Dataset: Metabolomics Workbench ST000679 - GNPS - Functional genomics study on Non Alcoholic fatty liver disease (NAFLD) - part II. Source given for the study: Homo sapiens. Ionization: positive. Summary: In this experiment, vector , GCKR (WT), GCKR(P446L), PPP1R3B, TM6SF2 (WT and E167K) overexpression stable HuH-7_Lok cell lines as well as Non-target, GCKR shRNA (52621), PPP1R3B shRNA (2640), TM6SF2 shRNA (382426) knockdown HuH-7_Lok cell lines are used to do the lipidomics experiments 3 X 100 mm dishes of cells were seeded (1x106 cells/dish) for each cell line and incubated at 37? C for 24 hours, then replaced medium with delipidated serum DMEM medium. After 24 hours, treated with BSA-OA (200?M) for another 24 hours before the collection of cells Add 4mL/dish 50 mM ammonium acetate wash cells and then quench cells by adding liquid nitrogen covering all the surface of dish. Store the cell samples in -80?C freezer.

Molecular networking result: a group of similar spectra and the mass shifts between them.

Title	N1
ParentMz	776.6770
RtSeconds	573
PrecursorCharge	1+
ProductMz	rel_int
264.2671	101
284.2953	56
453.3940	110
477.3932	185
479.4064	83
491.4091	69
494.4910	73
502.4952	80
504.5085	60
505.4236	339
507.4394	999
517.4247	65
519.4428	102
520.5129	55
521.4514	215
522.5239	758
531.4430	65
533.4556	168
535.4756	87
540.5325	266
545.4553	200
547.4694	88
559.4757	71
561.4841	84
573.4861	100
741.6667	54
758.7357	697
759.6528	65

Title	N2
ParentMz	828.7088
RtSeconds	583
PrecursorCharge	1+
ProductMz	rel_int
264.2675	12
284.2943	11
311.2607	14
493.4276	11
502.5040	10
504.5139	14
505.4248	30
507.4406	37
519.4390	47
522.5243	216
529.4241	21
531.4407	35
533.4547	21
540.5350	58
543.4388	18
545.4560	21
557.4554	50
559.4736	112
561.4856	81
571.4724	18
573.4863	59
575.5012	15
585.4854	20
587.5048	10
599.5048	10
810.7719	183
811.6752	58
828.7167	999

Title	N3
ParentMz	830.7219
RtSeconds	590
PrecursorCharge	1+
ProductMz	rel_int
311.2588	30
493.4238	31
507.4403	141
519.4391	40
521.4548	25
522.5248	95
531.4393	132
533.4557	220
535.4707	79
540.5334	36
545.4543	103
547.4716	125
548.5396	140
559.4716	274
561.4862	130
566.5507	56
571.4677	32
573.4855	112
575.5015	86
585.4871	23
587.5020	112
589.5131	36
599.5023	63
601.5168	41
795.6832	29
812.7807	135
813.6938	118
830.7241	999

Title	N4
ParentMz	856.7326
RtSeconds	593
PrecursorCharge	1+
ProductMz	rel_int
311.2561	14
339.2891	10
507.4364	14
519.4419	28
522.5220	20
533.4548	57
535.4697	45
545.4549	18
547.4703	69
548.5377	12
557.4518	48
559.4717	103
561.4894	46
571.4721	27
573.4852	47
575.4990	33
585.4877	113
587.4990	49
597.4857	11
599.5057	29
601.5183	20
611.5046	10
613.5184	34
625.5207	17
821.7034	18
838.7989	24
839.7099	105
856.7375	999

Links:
N4 = N3 +C2H2 (26.0107)
N3 = N2 +H2 (2.0131)
N2 = N1 +C4H4 (52.0318)

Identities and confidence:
N4: Tentative composition C54H98NO6+.
N3: Ion formula C52H96NO6+; adduct and structure open. Class: Glycerolipids.
N2: Formula only (level 4): ion C52H94NO6+; adduct uncertain.
N1: Ion formula C48H90NO6+; adduct and structure open. Class: Glycerolipids.
